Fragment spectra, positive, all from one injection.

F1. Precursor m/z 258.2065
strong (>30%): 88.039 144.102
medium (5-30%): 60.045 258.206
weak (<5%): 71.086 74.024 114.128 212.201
C14H28NO3+; most likely C14H27NO3 as [M+H]+. No structure assigned. Class: Carboxylic acids and derivatives. (p = 0.91). Eluted at 3.7 min.
Peak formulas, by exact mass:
m/z 258.206 C14H28NO3+ precursor
m/z 144.102 C7H14NO2+
m/z 88.039 C3H6NO2+
m/z 71.086 C5H11+
m/z 60.045 C2H6NO+

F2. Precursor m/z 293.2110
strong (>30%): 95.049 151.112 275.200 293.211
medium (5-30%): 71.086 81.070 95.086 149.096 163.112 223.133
Composition C18H29O3+; not identified further. (p = 1.00). Eluted at 3.7 min.
Peak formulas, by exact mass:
m/z 293.211 C18H29O3+ precursor
m/z 275.200 C18H27O2+ (H2O lost)
m/z 223.133 C13H19O3+ (C5H10 lost)
m/z 163.112 C11H15O+
m/z 151.112 C10H15O+
m/z 149.096 C10H13O+
m/z 95.086 C7H11+
m/z 95.049 C6H7O+
m/z 81.070 C6H9+
m/z 71.086 C5H11+

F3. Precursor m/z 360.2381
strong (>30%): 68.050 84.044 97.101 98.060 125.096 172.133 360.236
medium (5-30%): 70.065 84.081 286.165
C18H34NO6+; most likely C18H33NO6 as [M+H]+. No structure assigned. (p = 0.70). Eluted at 3.8 min.
Peak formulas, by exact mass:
m/z 360.236 C18H34NO6+ precursor
m/z 286.165 C14H24NO5+ (C4H10O lost)
m/z 172.133 C9H18NO2+
m/z 125.096 C8H13O+
m/z 98.060 C5H8NO+
m/z 97.101 C7H13+
m/z 84.081 C5H10N+
m/z 84.044 C4H6NO+
m/z 70.065 C4H8N+
m/z 68.050 C4H6N+

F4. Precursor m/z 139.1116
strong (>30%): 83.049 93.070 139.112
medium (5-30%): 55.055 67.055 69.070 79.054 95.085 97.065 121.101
Composition C9H15O+; not identified further. (p = 1.00). Eluted at 3.8 min.
Peak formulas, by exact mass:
m/z 139.112 C9H15O+ precursor
m/z 97.065 C6H9O+ (C3H6 lost)
m/z 95.085 C7H11+ (C2H4O lost)
m/z 93.070 C7H9+ (C2H6O lost)
m/z 83.049 C5H7O+ (C4H8 lost)
m/z 79.054 C6H7+ (C3H8O lost)
m/z 69.070 C5H9+ (C4H6O lost)
m/z 67.055 C5H7+ (C4H8O lost)
m/z 55.055 C4H7+ (C5H8O lost)

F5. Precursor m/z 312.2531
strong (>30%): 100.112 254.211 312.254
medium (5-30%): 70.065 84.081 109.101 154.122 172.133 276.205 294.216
Composition C18H34NO3+; not identified further. (p = 0.98). Eluted at 3.8 min.
Peak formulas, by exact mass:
m/z 312.254 C18H34NO3+ precursor
m/z 254.211 C15H28NO2+ (C3H6O lost)
m/z 172.133 C9H18NO2+
m/z 154.122 C9H16NO+
m/z 109.101 C8H13+
m/z 100.112 C6H14N+
m/z 84.081 C5H10N+
m/z 70.065 C4H8N+

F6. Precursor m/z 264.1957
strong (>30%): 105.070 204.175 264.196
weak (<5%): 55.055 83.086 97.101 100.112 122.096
Composition C16H26NO2+; not identified further. Class: Fatty Acyls. (p = 1.00). Eluted at 3.9 min.
Peak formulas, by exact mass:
m/z 264.196 C16H26NO2+ precursor
m/z 204.175 C14H22N+ (C2H4O2 lost)
m/z 105.070 C8H9+

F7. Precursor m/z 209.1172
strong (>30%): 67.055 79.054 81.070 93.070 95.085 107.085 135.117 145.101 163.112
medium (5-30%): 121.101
Composition C12H17O3+; not identified further. (p = 1.00). Eluted at 3.9 min.
Peak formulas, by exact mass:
m/z 163.112 C11H15O+ (CH2O2 lost)
m/z 145.101 C11H13+ (CH2O2 + H2O lost)
m/z 135.117 C10H15+ (C2H2O3 lost)
m/z 107.085 C8H11+
m/z 95.085 C7H11+
m/z 93.070 C7H9+
m/z 81.070 C6H9+
m/z 79.054 C6H7+
m/z 67.055 C5H7+

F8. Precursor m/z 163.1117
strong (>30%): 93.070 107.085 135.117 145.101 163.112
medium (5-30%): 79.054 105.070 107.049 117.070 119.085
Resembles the [M+H-2H2O]+ spectrum of Dihydrojasmonic Acid (CCCCCC1C(=O)CCC1CC(=O)O, m/z 177.1274); the precursor differs by -CH2. (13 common, 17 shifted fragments) Ion formula C11H15O+. Treat the relationship as a lead only. Eluted at 3.9 min.
Peak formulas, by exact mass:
m/z 163.112 C11H15O+ precursor
m/z 145.101 C11H13+ (H2O lost)
m/z 135.117 C10H15+ (CO lost)
m/z 119.085 C9H11+ (C2H4O lost)
m/z 117.070 C9H9+ (C2H6O lost)
m/z 107.085 C8H11+ (C3H4O lost)
m/z 107.049 C7H7O+ (C4H8 lost)
m/z 105.070 C8H9+ (C3H6O lost)
m/z 93.070 C7H9+ (C4H6O lost)
m/z 79.054 C6H7+ (C5H8O lost)

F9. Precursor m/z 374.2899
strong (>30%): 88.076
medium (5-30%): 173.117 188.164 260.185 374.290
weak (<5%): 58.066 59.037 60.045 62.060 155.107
Tentative composition C20H40NO5+. (p = 0.85). Eluted at 4.0 min.
Peak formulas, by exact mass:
m/z 374.290 C20H40NO5+ precursor
m/z 260.185 C13H26NO4+
m/z 188.164 C10H22NO2+
m/z 173.117 C9H17O3+
m/z 88.076 C4H10NO+
m/z 60.045 C2H6NO+

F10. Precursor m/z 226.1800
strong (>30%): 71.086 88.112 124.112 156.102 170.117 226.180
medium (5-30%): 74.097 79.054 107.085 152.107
Composition C13H24NO2+; not identified further. (p = 0.98). Eluted at 4.0 min.
Peak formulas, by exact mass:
m/z 226.180 C13H24NO2+ precursor
m/z 170.117 C9H16NO2+ (C4H8 lost)
m/z 156.102 C8H14NO2+ (C5H10 lost)
m/z 152.107 C9H14NO+ (C4H10O lost)
m/z 124.112 C8H14N+
m/z 107.085 C8H11+
m/z 88.112 C5H14N+
m/z 79.054 C6H7+
m/z 74.097 C4H12N+
m/z 71.086 C5H11+

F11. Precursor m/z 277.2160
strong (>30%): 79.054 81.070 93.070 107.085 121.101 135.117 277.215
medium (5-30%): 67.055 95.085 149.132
Precursor ion composition C18H29O2+; no structure assigned. Eluted at 4.1 min.
Peak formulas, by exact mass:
m/z 277.215 C18H29O2+ precursor
m/z 149.132 C11H17+
m/z 135.117 C10H15+
m/z 107.085 C8H11+
m/z 95.085 C7H11+
m/z 93.070 C7H9+
m/z 81.070 C6H9+
m/z 79.054 C6H7+
m/z 67.055 C5H7+

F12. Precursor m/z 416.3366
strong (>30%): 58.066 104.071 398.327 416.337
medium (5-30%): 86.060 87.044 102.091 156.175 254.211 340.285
C23H46NO5+; most likely C23H45NO5 as [M+H]+. No structure assigned. (p = 0.74). Eluted at 4.1 min.
Chance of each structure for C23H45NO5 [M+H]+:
CCC1OC(=O)C(C)CC(C)C(C)C(C)(O)CC(C)CN(C)C(C)C(O)C1(C)O: 0.07
CCC1CC(=O)C(C)C(O)C(C)CC(C)(O)CC(C)CN(C)C(C)C(O)C1(C)O: 0.04
other: 0.89
Peak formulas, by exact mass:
m/z 416.337 C23H46NO5+ precursor
m/z 398.327 C23H44NO4+ (H2O lost)
m/z 340.285 C20H38NO3+ (C3H8O2 lost)
m/z 254.211 C15H28NO2+
m/z 156.175 C10H22N+
m/z 104.071 C4H10NO2+
m/z 102.091 C5H12NO+
m/z 87.044 C4H7O2+
m/z 86.060 C4H8NO+
m/z 58.066 C3H8N+

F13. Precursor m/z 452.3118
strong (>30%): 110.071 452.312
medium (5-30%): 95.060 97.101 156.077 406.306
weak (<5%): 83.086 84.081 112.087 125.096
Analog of FA 14:1 amide of histidine; mass difference +88.0524, +C4H8O2. 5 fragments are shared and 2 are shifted. Formula C24H41N3O5, [M+H]+. Treat the relationship as a lead only. Eluted at 4.2 min.
Peak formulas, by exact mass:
m/z 452.312 C24H42N3O5+ precursor
m/z 406.306 C23H40N3O3+ (CH2O2 lost)
m/z 156.077 C6H10N3O2+
m/z 110.071 C5H8N3+
m/z 95.060 C5H7N2+

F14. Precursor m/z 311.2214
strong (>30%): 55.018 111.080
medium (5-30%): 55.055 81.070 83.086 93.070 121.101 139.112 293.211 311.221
Composition C18H31O4+; not identified further. (p = 0.99). Eluted at 4.2 min.
Peak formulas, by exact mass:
m/z 311.221 C18H31O4+ precursor
m/z 293.211 C18H29O3+ (H2O lost)
m/z 139.112 C9H15O+
m/z 111.080 C7H11O+
m/z 93.070 C7H9+
m/z 83.086 C6H11+
m/z 81.070 C6H9+
m/z 55.055 C4H7+
m/z 55.018 C3H3O+

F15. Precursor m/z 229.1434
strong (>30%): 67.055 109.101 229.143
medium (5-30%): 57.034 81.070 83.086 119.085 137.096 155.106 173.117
C12H21O4+; most likely C12H20O4 as [M+H]+. No structure assigned. (p = 0.96). Eluted at 4.2 min.
Peak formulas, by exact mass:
m/z 229.143 C12H21O4+ precursor
m/z 173.117 C9H17O3+ (C3H4O lost)
m/z 155.106 C9H15O2+ (C3H6O2 lost)
m/z 137.096 C9H13O+ (C3H8O3 lost)
m/z 119.085 C9H11+
m/z 109.101 C8H13+
m/z 83.086 C6H11+
m/z 81.070 C6H9+
m/z 67.055 C5H7+
m/z 57.034 C3H5O+

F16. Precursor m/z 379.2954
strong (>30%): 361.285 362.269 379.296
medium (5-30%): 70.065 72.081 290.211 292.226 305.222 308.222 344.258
C22H39N2O3+; most likely C22H38N2O3 as [M+H]+. No structure assigned. (p = 0.70). Eluted at 4.2 min.
Peak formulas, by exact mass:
m/z 379.296 C22H39N2O3+ precursor
m/z 362.269 C22H36NO3+ (NH3 lost)
m/z 361.285 C22H37N2O2+ (H2O lost)
m/z 344.258 C22H34NO2+ (H2O + NH3 lost)
m/z 308.222 C18H30NO3+ (C4H9N lost)
m/z 305.222 C18H29N2O2+ (C4H10O lost)
m/z 292.226 C18H30NO2+ (C4H9NO lost)
m/z 290.211 C18H28NO2+ (C4H11NO lost)
m/z 72.081 C4H10N+
m/z 70.065 C4H8N+

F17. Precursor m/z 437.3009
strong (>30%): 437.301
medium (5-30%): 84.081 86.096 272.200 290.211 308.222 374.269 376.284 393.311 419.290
C24H41N2O5+; most likely C24H40N2O5 as [M+H]+. No structure assigned. Class: Carboxylic acids and derivatives. (p = 0.83). Eluted at 4.3 min.
Peak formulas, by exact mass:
m/z 437.301 C24H41N2O5+ precursor
m/z 419.290 C24H39N2O4+ (H2O lost)
m/z 393.311 C23H41N2O3+ (CO2 lost)
m/z 376.284 C23H38NO3+ (CH3NO2 lost)
m/z 374.269 C23H36NO3+ (CH5NO2 lost)
m/z 308.222 C18H30NO3+
m/z 290.211 C18H28NO2+
m/z 272.200 C18H26NO+
m/z 86.096 C5H12N+
m/z 84.081 C5H10N+

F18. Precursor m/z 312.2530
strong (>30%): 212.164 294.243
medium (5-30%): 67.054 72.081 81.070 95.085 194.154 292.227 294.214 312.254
Composition C18H34NO3+; not identified further. (p = 1.00). Eluted at 4.3 min.
Peak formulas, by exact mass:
m/z 312.254 C18H34NO3+ precursor
m/z 294.243 C18H32NO2+ (H2O lost)
m/z 212.164 C12H22NO2+
m/z 194.154 C12H20NO+
m/z 95.085 C7H11+
m/z 81.070 C6H9+
m/z 72.081 C4H10N+
m/z 67.054 C5H7+

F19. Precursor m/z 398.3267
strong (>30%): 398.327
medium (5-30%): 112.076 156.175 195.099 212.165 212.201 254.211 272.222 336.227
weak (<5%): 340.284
Tentative composition C23H44NO4+. (p = 0.80). Eluted at 4.3 min.
Peak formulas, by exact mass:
m/z 398.327 C23H44NO4+ precursor
m/z 340.284 C20H38NO3+ (C3H6O lost)
m/z 272.222 C15H30NO3+
m/z 254.211 C15H28NO2+
m/z 212.201 C13H26NO+
m/z 212.165 C12H22NO2+
m/z 156.175 C10H22N+
m/z 112.076 C6H10NO+

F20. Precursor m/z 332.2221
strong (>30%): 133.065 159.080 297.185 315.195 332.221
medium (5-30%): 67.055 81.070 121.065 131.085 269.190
Composition C20H30NO3+; not identified further. (p = 0.97). Eluted at 4.3 min.
Peak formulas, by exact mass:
m/z 332.221 C20H30NO3+ precursor
m/z 315.195 C20H27O3+ (NH3 lost)
m/z 297.185 C20H25O2+ (H2O + NH3 lost)
m/z 269.190 C19H25O+ (CH5NO2 lost)
m/z 159.080 C11H11O+
m/z 133.065 C9H9O+
m/z 131.085 C10H11+
m/z 121.065 C8H9O+
m/z 81.070 C6H9+
m/z 67.055 C5H7+

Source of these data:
Source given for the study: environmental samples
MS platform: Q Exactive
Run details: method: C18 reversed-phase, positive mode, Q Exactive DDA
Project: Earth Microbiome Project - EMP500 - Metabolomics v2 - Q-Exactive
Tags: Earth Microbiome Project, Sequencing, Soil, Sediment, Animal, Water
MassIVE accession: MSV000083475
